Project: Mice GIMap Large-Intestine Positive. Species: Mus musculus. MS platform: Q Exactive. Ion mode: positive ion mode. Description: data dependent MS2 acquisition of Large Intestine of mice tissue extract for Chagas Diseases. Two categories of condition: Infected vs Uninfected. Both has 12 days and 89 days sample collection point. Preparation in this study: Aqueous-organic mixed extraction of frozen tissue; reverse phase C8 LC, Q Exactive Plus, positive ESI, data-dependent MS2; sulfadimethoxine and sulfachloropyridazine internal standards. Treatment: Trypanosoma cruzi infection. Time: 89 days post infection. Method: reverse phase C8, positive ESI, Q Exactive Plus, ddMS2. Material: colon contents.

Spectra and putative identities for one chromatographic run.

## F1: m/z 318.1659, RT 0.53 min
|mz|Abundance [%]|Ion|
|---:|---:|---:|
|86.0964|100|C5H12N+|
|72.0808|91|C4H10N+|
|84.0444|36|C4H6NO+|
|229.1183|34|C10H17N2O4+ (C3H7NO2 lost)|
|102.0550|27|C4H8NO2+|
|201.0870|27|C8H13N2O4+|
|70.0652|27|C4H8N+|
|201.1234|26|C9H17N2O3+|
|84.0808|16|C5H10N+|
|173.0921|13|C7H13N2O3+|
|243.1341|13|C11H19N2O4+ (C2H5NO2 lost)|
|187.0714|12|C7H11N2O4+|
|215.1390|11|C10H19N2O3+|
|90.0549|10|C3H8NO2+|
|205.0821|8|C7H13N2O5+|
|143.1180|7|C7H15N2O+|
|69.0700|7|C5H9+|
|55.0546|7|C4H7+|
|155.0817|6|C7H11N2O2+|
|118.0862|5|C5H12NO2+|
|157.1334|5|C8H17N2O+|
|110.0713|5|C5H8N3+|
|130.0499|5|C5H8NO3+|
|74.0600|5|C3H8NO+|
|56.0497|5|C3H6N+|
|183.1128|5|C9H15N2O2+|
|171.1129|5|C8H15N2O2+|
|148.0603|5|C5H10NO4+|
|116.0705|4|C5H10NO2+|
|129.1023|4|C6H13N2O+|
|130.0864|4|C6H12NO2+|
|300.1467|4||
|219.0979|4|C8H15N2O5+ (C5H9NO lost)|
|158.0922|4||
|156.1020|4||
|147.1128|4||
Result: C13H24N3O6+; most likely C13H23N3O6 as [M+H]+. No structure assigned.

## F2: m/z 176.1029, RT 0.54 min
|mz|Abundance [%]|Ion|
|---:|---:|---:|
|70.0652|100|C4H8N+|
|159.0764|67|C6H11N2O3+ (NH3 lost)|
|113.0709|58|C5H9N2O+ (CH5NO2 lost)|
|116.0706|15|C5H10NO2+ (CH4N2O lost)|
|115.0866|14|C5H11N2O+ (CH3NO2 lost)|
|114.0550|10|C5H8NO2+ (CH6N2O lost)|
|71.0685|10||
|98.0601|6||
|60.0559|6||
|158.0298|6||
|87.0441|5||
|117.0741|4||
|130.1227|4||
|120.0808|4||
|72.0808|4||
|84.0808|4||
|110.0713|3||
|130.0348|3||
Result: [M+H]+ of Citrulline (C6H13N3O3); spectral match. O=C(N)NCCCC(N)C(=O)O Regioisomers cannot be ruled out by MS2. Class: Organic acids and derivatives / Carboxylic acids and derivatives.

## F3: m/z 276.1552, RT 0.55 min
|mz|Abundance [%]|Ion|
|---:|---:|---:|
|84.0808|100|C5H10N+|
|86.0964|74|C5H12N+|
|84.0444|53|C4H6NO+|
|72.0809|50|C4H10N+|
|129.1023|39|C6H13N2O+|
|74.0601|37|C3H8NO+|
|258.1461|36||
|85.0285|34|C4H5O2+|
|159.0764|26|C6H11N2O3+|
|143.1180|24|C7H15N2O+|
|130.0863|24|C6H12NO2+|
|132.1021|22|C6H14NO2+|
|70.0652|21|C4H8N+|
|131.0814|19|C5H11N2O2+|
|60.0446|18|C2H6NO+|
|147.1129|17|C6H15N2O2+|
|69.0449|14|C3H5N2+|
|118.0863|14|C5H12NO2+|
|86.0600|14|C4H8NO+|
|230.1387|12||
|113.0708|12|C5H9N2O+|
|120.0807|11|C8H10N+|
|145.0607|11|C5H9N2O3+|
|56.0498|11|C3H6N+|
|102.0551|11|C4H8NO2+|
|96.0444|10|C5H6NO+|
|130.0500|10|C5H8NO3+|
|110.0714|9|C5H8N3+|
|99.0552|9|C4H7N2O+|
|117.0658|8|C4H9N2O2+|
|88.0394|7|C3H6NO2+|
|240.1355|7||
|235.0634|7||
|159.0278|7||
|138.0552|6|C7H8NO2+|
|55.0545|6|C4H7+|
Result: C11H22N3O5+; most likely C11H21N3O5 as [M+H]+. No structure assigned. Likely class: Carboxylic acids and derivatives.

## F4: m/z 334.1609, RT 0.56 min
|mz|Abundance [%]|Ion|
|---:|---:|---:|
|86.0964|100|C5H12N+|
|72.0808|98|C4H10N+|
|217.0820|76|C8H13N2O5+|
|60.0447|54|C2H6NO+|
|189.0871|49|C7H13N2O4+|
|70.0652|49|C4H8N+|
|201.1235|46|C9H17N2O3+|
|74.0601|44|C3H8NO+|
|84.0444|42|C4H6NO+|
|84.0808|40|C5H10N+|
|126.0551|33|C6H8NO2+|
|118.0864|24|C5H12NO2+|
|102.0550|23|C4H8NO2+|
|173.1284|22|C8H17N2O2+|
|110.0714|21|C5H8N3+|
|187.1438|21|C9H19N2O2+|
|229.1183|21|C10H17N2O4+|
|171.0766|19|C7H11N2O3+|
|56.0498|17|C3H6N+|
|88.0392|16|C3H6NO2+|
|139.0388|15|C7H7O3+|
|144.0655|14|C6H10NO3+|
|87.0554|13|C3H7N2O+|
|101.0711|13|C4H9N2O+|
|184.9728|12||
|132.1019|12|C6H14NO2+|
|154.0497|11|C7H8NO3+|
|316.1494|11|C13H22N3O6+ (H2O lost)|
|179.0342|11|C9H7O4+|
|69.0699|10|C5H9+|
|120.0806|10|C8H10N+|
|85.0283|10|C4H5O2+|
|215.1378|10||
|111.0444|10|C6H7O2+|
|70.0290|10|C3H4NO+|
|187.1076|9|C8H15N2O3+|
Result: C13H24N3O7+; most likely C13H23N3O7 as [M+H]+. No structure assigned.
Candidates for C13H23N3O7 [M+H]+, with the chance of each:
11% Ser-Glu-Val, CC(C)C(NC(=O)C(CCC(=O)O)NC(=O)C(N)CO)C(=O)O
3% Glu-Val-Ser, CC(C)C(NC(=O)C(N)CCC(=O)O)C(=O)NC(CO)C(=O)O
86% other

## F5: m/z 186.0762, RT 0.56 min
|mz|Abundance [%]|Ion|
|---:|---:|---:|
|126.0549|100|C6H8NO2+ (C2H4O2 lost)|
|84.0444|90|C4H6NO+|
|72.0808|70|C4H10N+|
|70.0652|47|C4H8N+|
|144.0655|38|C6H10NO3+ (C2H2O lost)|
|138.0550|38|C7H8NO2+ (CH4O2 lost)|
|84.0807|35|C5H10N+|
|158.0662|28||
|186.0758|27|precursor|
|140.1433|27||
|98.0600|22|C5H8NO+ (C3H4O3 lost)|
|86.0964|22|C5H12N+ (C3O4 lost)|
|96.0444|19|C5H6NO+ (C3H6O3 lost)|
|140.0706|18|C7H10NO2+ (CH2O2 lost)|
|55.0545|17|C4H7+|
|110.0712|15||
|114.0550|15|C5H8NO2+ (C3H4O2 lost)|
|168.0654|15|C8H10NO3+ (H2O lost)|
|105.0032|14||
|86.9927|13||
|85.0283|12|C4H5O2+|
|116.0705|11|C5H10NO2+ (C3H2O2 lost)|
|140.1069|11||
|60.0446|11|C2H6NO+|
|112.0755|10|C6H10NO+ (C2H2O3 lost)|
|97.0284|9|C5H5O2+ (C3H7NO2 lost)|
|69.0699|9|C5H9+|
|130.0863|8|C6H12NO2+ (C2O2 lost)|
|56.0498|8|C3H6N+|
|80.0495|7|C5H6N+|
|124.0392|7|C6H6NO2+ (C2H6O2 lost)|
|84.9596|7||
|176.0768|7||
|168.0509|7||
|129.1021|7||
|68.9822|6||
Result: The ion is C8H12NO4+.

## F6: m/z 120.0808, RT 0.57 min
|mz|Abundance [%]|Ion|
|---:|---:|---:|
|120.0807|100|precursor|
|103.0542|42|C8H7+ (NH3 lost)|
|93.0699|10|C7H9+ (HCN lost)|
|91.0541|5|C7H7+ (CH3N lost)|
|74.0601|2||
|56.0497|2||
|95.0492|1||
Result: The ion is C8H10N+.

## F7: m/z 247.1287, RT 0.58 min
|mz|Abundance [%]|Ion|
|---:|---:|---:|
|72.0808|100|C4H10N+|
|86.0964|63|C5H12N+|
|84.0444|45|C4H6NO+|
|118.0862|40|C5H12NO2+|
|247.1296|26|precursor|
|70.0652|19|C4H8N+|
|184.0968|14|C9H14NO3+ (CH5NO2 lost)|
|130.0499|11|C5H8NO3+|
|230.1022|9|C10H16NO5+ (NH3 lost)|
|55.0546|8|C4H7+|
|148.0603|8|C5H10NO4+ (C5H9NO lost)|
|84.0808|7|C5H10N+|
|120.0807|6|C8H10N+|
|56.0498|5|C3H6N+|
|116.0707|4|C5H10NO2+|
|189.0094|4||
|69.0700|4||
|156.1018|4||
|102.0550|3||
Result: C10H19N2O5+; most likely C10H18N2O5 as [M+H]+. No structure assigned. Likely class: Carboxylic acids and derivatives.
Candidates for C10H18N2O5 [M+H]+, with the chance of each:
25% gamma-glutamylvaline, CC(C)C(NC(=O)CCC(N)C(=O)O)C(=O)O
7% H-glu-val-oh, CC(C)C(NC(=O)C(N)CCC(=O)O)C(=O)O
5% Asp-Ile, CCC(C)C(NC(=O)C(N)CC(=O)O)C(=O)O
4% 2-amino-5-[[(1S)-1-carboxybutyl]amino]-5-oxopentanoic acid, CCCC(NC(=O)CCC(N)C(=O)O)C(=O)O
59% other

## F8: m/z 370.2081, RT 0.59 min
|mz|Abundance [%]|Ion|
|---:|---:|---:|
|110.0713|100|C5H8N3+|
|352.1975|18|C16H26N5O4+ (H2O lost)|
|370.2079|18|precursor|
|239.1138|15|C10H15N4O3+|
|166.0976|10|C8H12N3O+|
|83.0604|8|C4H7N2+|
|93.0448|6|C5H5N2+|
|195.0877|4||
|74.0601|4||
|84.0808|4||
|86.0964|3||
|70.0653|3||
|233.1497|3||
Result: C16H28N5O5+; most likely C16H27N5O5 as [M+H]+. No structure assigned.

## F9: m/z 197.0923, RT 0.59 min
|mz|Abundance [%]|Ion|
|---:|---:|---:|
|197.0921|100|precursor|
|152.0706|36|C8H10NO2+ (CH3NO lost)|
|70.0652|33|C4H8N+|
|84.0808|28|C5H10N+|
|72.0808|19|C4H10N+|
|84.0444|14|C4H6NO+|
|180.0652|14|C9H10NO3+ (NH3 lost)|
|81.0699|11|C6H9+|
|179.0808|10|C9H11N2O2+ (H2O lost)|
|86.0964|10||
|67.0544|10|C5H7+|
|109.0650|9|C7H9O+ (C2H4N2O2 lost)|
|96.0808|9|C6H10N+|
|135.0441|8|C8H7O2+ (CH6N2O lost)|
|95.0855|7|C7H11+|
|107.0492|7|C7H7O+ (C2H6N2O2 lost)|
|79.0543|7|C6H7+|
|152.0348|7|C7H6NO3+ (C2H7N lost)|
|55.0545|6|C4H7+|
|140.0704|6|C7H10NO2+ (C2H3NO lost)|
|98.0600|6|C5H8NO+ (C4H5NO2 lost)|
|156.0508|6||
|91.0542|6|C7H7+|
|69.0699|5|C5H9+|
|124.0758|5|C7H10NO+ (C2H3NO2 lost)|
|86.0599|5|C4H8NO+|
|108.0808|5|C7H10N+ (C2H3NO3 lost)|
|169.1334|5||
|128.0197|5||
|133.1008|5||
|151.0866|5|C8H11N2O+ (CH2O2 lost)|
|56.0498|5|C3H6N+|
|153.0545|4|C8H9O3+ (CH4N2 lost)|
|95.0490|4|C6H7O+|
|133.0346|4||
|174.0307|4||
Result: The ion is C9H13N2O3+.

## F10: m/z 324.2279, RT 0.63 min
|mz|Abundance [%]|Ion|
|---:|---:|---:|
|72.0808|100|C4H10N+|
|236.1280|99|C13H18NO3+ (C4H12N2 lost)|
|137.0597|79|C8H9O2+|
|324.2273|55|precursor|
|307.2014|46|C17H27N2O3+ (NH3 lost)|
|84.0808|17|C5H10N+|
|253.1546|11|C13H21N2O3+ (C4H9N lost)|
|100.0756|9|C5H10NO+|
|179.0702|9|C10H11O3+|
|70.0652|8|C4H8N+|
|86.0964|8|C5H12N+|
|84.0444|7|C4H6NO+|
|110.0712|6|C5H8N3+|
|112.1119|5|C7H14N+|
|120.0809|4||
|129.1023|4||
|130.0861|3||
|178.0860|3||
Result: C17H30N3O3+; most likely C17H29N3O3 as [M+H]+. No structure assigned.
Candidates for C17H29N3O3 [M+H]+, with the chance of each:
19% COc1cc(CCC(=O)NCCCNCCCCN)ccc1O (in silico)
3% COc1cc(CCC(=O)NCCCCNCCCN)ccc1O (in silico)
78% other

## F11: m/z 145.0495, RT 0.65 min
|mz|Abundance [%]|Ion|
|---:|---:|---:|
|99.0441|100|C5H7O2+ (CH2O2 lost)|
|71.0492|33|C4H7O+ (C2H2O3 lost)|
|127.0389|22|C6H7O3+ (H2O lost)|
|145.0497|18|precursor|
|81.0334|9|C5H5O+ (CH2O2 + H2O lost)|
|85.0284|7|C4H5O2+ (C2H4O2 lost)|
|53.0390|6|C4H5+ (C2H4O4 lost)|
|86.0964|6||
|57.0338|5|C3H5O+ (C3H4O3 lost)|
|55.0182|4|C3H3O+ (C3H6O3 lost)|
|128.1068|4||
|122.0189|3||
|84.9595|3||
|100.0244|3||
|83.0127|3||
Result: The ion is C6H9O4+.

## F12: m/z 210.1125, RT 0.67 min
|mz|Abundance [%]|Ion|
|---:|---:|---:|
|121.0648|100|C8H9O+ (C3H7NO2 lost)|
|164.1069|85|C10H14NO+ (CH2O2 lost)|
|84.0808|48|C5H10N+|
|210.1124|43|precursor|
|86.0964|30|C5H12N+|
|146.0600|23|C9H8NO+ (C2H8O2 lost)|
|164.0705|22|C9H10NO2+ (C2H6O lost)|
|130.9818|20||
|74.0600|19|C3H8NO+|
|70.0652|18|C4H8N+|
|130.0863|16|C6H12NO2+ (C5H4O lost)|
|72.0809|16|C4H10N+|
|120.0808|15|C8H10N+ (C3H6O3 lost)|
|60.0446|15|C2H6NO+|
|168.9975|15||
|150.0550|14|C8H8NO2+ (C3H8O lost)|
|147.1128|14||
|84.0444|14|C4H6NO+|
|129.1022|14||
|56.0498|13|C3H6N+|
|156.9975|13||
|103.0543|12|C8H7+|
|93.0697|11|C7H9+|
|187.0091|11||
|91.0540|10|C7H7+|
|187.0628|9||
|159.0677|9||
|118.0648|8|C8H8N+ (C3H8O3 lost)|
|105.0700|8|C8H9+|
|110.0716|8||
|192.0644|7||
|69.0702|7|C5H9+|
|136.0760|7|C8H10NO+ (C3H6O2 lost)|
|55.0545|7|C4H7+|
|116.9660|7||
|81.0334|7|C5H5O+|
Result: C11H16NO3+; most likely C11H15NO3 as [M+H]+. No structure assigned.

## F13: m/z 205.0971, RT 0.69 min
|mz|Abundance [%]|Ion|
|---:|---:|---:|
|188.0706|100|C11H10NO2+ (NH3 lost)|
|146.0600|86|C9H8NO+ (C2H5NO lost)|
|118.0651|36|C8H8N+ (C3H5NO2 lost)|
|144.0808|19|C10H10N+ (CH3NO2 lost)|
|132.0807|9|C9H10N+ (C2H3NO2 lost)|
|159.0916|9|C10H11N2+ tryptophan immonium|
|170.0599|7|C11H8NO+ (H2O + NH3 lost)|
|143.0729|5||
|142.0651|4|C10H8N+ (CH5NO2 lost)|
|72.0808|4||
|84.0808|3||
Result: [M+H]+ of Tryptophan (C11H12N2O2); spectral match. NC(Cc1c[nH]c2ccccc12)C(=O)O No standard was run, so an isomer is possible. Compound class: Organoheterocyclic compounds > Indoles and derivatives.

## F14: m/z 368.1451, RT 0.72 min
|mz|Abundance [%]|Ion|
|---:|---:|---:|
|136.0757|100|C8H10NO+|
|182.0812|72|C9H12NO3+|
|84.0444|49|C4H6NO+|
|102.0550|43|C4H8NO2+|
|159.0765|40|C6H11N2O3+|
|141.0659|40|C6H9N2O2+|
|187.0712|38|C7H11N2O4+|
|165.0546|35|C9H9O3+|
|123.0440|19|C7H7O2+|
|84.0808|17|C5H10N+|
|110.0712|16|C5H8N3+|
|96.0444|15|C5H6NO+|
|119.0491|15|C8H7O+|
|70.0653|15|C4H8N+|
|124.0392|15|C6H6NO2+|
|91.0542|11|C7H7+|
|86.0962|10|C5H12N+|
|72.0809|10|C4H10N+|
|147.0441|9|C9H7O2+|
|120.0805|8|C8H10N+|
|239.1030|7|C11H15N2O4+|
|56.0497|7|C3H6N+|
|85.0284|7|C4H5O2+|
|193.0979|6|C10H13N2O2+|
|156.0770|6|C6H10N3O2+|
|368.1428|5|precursor|
|293.1129|4|C14H17N2O5+ (C2H5NO2 lost)|
|114.0549|4|C5H8NO2+|
|60.0446|4|C2H6NO+|
|251.1030|4|C12H15N2O4+|
|74.0600|4|C3H8NO+|
Result: C16H22N3O7+; most likely C16H21N3O7 as [M+H]+. No structure assigned.

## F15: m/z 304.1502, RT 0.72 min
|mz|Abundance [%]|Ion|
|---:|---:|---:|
|86.0964|100|C5H12N+|
|127.0502|46|C5H7N2O2+|
|132.1019|39|C6H14NO2+|
|113.0597|34|C6H9O2+|
|70.0652|26|C4H8N+|
|72.0808|24|C4H10N+|
|173.0557|20|C6H9N2O4+|
|88.0393|20|C3H6NO2+|
|84.0444|14|C4H6NO+|
|143.1179|14|C7H15N2O+|
|145.0607|12|C5H9N2O3+|
|101.0710|11|C4H9N2O+|
|84.0807|9|C5H10N+|
|157.1335|8|C8H17N2O+|
|56.0498|6|C3H6N+|
|187.1438|6|C9H19N2O2+|
|127.0865|6|C6H11N2O+|
|118.0861|6|C5H12NO2+|
|74.0600|6|C3H8NO+|
|85.0284|5|C4H5O2+|
|171.1126|5|C8H15N2O2+|
|69.0700|5|C5H9+|
|240.1339|4|C11H18N3O3+ (CH2O2 + H2O lost)|
|201.1233|4|C9H17N2O3+|
|110.0712|4||
|185.1288|4||
|70.0288|4||
|187.0713|4||
|129.1024|4||
|247.1300|4||
|102.0551|3||
|69.0336|3||
|141.0658|3||
|159.0764|3||
|215.1391|3||
|183.1127|3||
Result: C12H22N3O6+; most likely C12H21N3O6 as [M+H]+. No structure assigned.
Candidates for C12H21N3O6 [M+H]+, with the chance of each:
11% Gly-Asp-Leu, CC(C)CC(NC(=O)C(CC(=O)O)NC(=O)CN)C(=O)O
11% Gly-Asp-Ile, CCC(C)C(NC(=O)C(CC(=O)O)NC(=O)CN)C(=O)O
78% other

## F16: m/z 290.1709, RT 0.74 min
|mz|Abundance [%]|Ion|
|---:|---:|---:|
|86.0964|100|C5H12N+|
|74.0601|55|C3H8NO+|
|143.1179|41|C7H15N2O+|
|159.0764|32|C6H11N2O3+|
|72.0808|26|C4H10N+|
|131.0815|26|C5H11N2O2+|
|272.1605|24|C12H22N3O4+ (H2O lost)|
|86.0600|23|C4H8NO+|
|113.0709|19|C5H9N2O+|
|132.1020|19|C6H14NO2+|
|173.0921|16|C7H13N2O3+|
|70.0652|15|C4H8N+|
|171.1128|14|C8H15N2O2+|
|145.0971|14|C6H13N2O2+|
|85.0284|14|C4H5O2+|
|84.0808|13|C5H10N+|
|120.0657|12|C4H10NO3+|
|56.0498|11|C3H6N+|
|96.0444|10|C5H6NO+|
|184.0454|10||
|84.0444|9|C4H6NO+|
|100.0757|7|C5H10NO+|
|173.1288|7|C8H17N2O2+|
|69.0448|6|C3H5N2+|
|118.0862|6|C5H12NO2+|
|102.0550|5|C4H8NO2+|
|75.0553|5|C2H7N2O+|
|111.0444|5|C6H7O2+|
|69.0700|5|C5H9+|
|101.0708|5|C4H9N2O+|
|58.0655|5|C3H8N+|
|187.1446|5|C9H19N2O2+|
|175.1192|4||
|55.0545|4||
|233.1500|4||
|141.0660|3||
Result: C12H24N3O5+; most likely C12H23N3O5 as [M+H]+. No structure assigned.
Candidates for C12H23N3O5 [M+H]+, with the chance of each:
8% Gly-Thr-Ile, CCC(C)C(NC(=O)C(NC(=O)CN)C(C)O)C(=O)O
4% Ser-Ala-Ile, CCC(C)C(NC(=O)C(C)NC(=O)C(N)CO)C(=O)O
4% Gly-Ile-Thr, CCC(C)C(NC(=O)CN)C(=O)NC(C(=O)O)C(C)O
84% other

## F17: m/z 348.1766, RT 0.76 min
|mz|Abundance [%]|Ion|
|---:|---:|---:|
|86.0964|100|C5H12N+|
|72.0808|45|C4H10N+|
|201.1234|34|C9H17N2O3+|
|231.0974|33|C9H15N2O5+|
|74.0601|33|C3H8NO+|
|84.0444|31|C4H6NO+|
|70.0652|30|C4H8N+|
|203.1028|28|C8H15N2O4+|
|229.1182|24|C10H17N2O4+|
|140.0706|19|C7H10NO2+|
|102.0551|18|C4H8NO2+|
|217.0819|18|C8H13N2O5+|
|84.0808|16|C5H10N+|
|60.0447|14|C2H6NO+|
|183.1130|13|C9H15N2O2+|
|56.0498|11|C3H6N+|
|118.0861|11|C5H12NO2+|
|120.0658|10|C4H10NO3+|
|330.1652|9|C14H24N3O6+ (H2O lost)|
|88.0393|9|C3H6NO2+|
|101.0710|8|C4H9N2O+|
|235.0936|8||
|185.0922|7|C8H13N2O3+|
|130.0497|7|C5H8NO3+|
|187.1443|7|C9H19N2O2+|
|110.0715|7|C5H8N3+|
|189.0876|6|C7H13N2O4+|
|215.1399|6|C10H19N2O3+|
|126.0549|6|C6H8NO2+|
|69.0699|6|C5H9+|
|112.0757|5|C6H10NO+|
|168.0656|5|C8H10NO3+|
|173.1289|5|C8H17N2O2+|
|219.1340|5|C9H19N2O4+|
|213.0873|5|C9H13N2O4+|
|62.0602|4|C2H8NO+|
Result: C14H26N3O7+; most likely C14H25N3O7 as [M+H]+. No structure assigned.

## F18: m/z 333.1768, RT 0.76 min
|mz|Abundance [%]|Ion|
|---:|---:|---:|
|60.0447|100|C2H6NO+|
|202.0822|57|C7H12N3O4+|
|86.0964|41|C5H12N+|
|270.1448|33|C12H20N3O4+ (CH5NO2 lost)|
|115.0502|31|C4H7N2O2+|
|84.0808|28|C5H10N+|
|157.0608|19|C6H9N2O3+|
|70.0652|15|C4H8N+|
|87.0553|12|C3H7N2O+|
|185.0556|12|C7H9N2O4+|
|316.1505|12|C13H22N3O6+ (NH3 lost)|
|333.1786|10|precursor|
|84.0443|9|C4H6NO+|
|70.0289|9|C3H4NO+|
|72.0808|9|C4H10N+|
|159.0913|9|C10H11N2+|
|166.0860|8|C9H12NO2+|
|129.1022|8|C6H13N2O+|
|69.0699|7|C5H9+|
|110.0237|7|C5H4NO2+|
|167.0452|6|C7H7N2O3+|
|130.0863|6|C6H12NO2+|
|87.0999|6||
|132.1022|6|C6H14NO2+|
|174.0878|6|C6H12N3O3+|
|85.0397|6|C3H5N2O+|
|141.1021|5|C7H13N2O+|
|136.0755|5|C8H10NO+|
|315.1682|5||
|212.0911|5|C10H14NO4+|
|130.0648|5|C9H8N+|
|246.1447|5|C10H20N3O4+ (C3H5NO2 lost)|
|170.0597|4|C11H8NO+|
|110.0709|4|C5H8N3+|
|147.1127|4|C6H15N2O2+|
|74.0600|4||
Result: C13H25N4O6+; most likely C13H24N4O6 as [M+H]+. No structure assigned. Likely class: Polypeptides.
Candidates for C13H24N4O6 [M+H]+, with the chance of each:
7% CCC(C)C(NC(=O)CNC(=O)CNC(=O)C(N)CO)C(=O)O (in silico)
6% CC(C)CC(NC(=O)CNC(=O)CNC(=O)C(N)CO)C(=O)O (in silico)
4% Ser-Asn-Ile, CCC(C)C(NC(=O)C(CC(N)=O)NC(=O)C(N)CO)C(=O)O
4% Ser-Asn-Leu, CC(C)CC(NC(=O)C(CC(N)=O)NC(=O)C(N)CO)C(=O)O
79% other
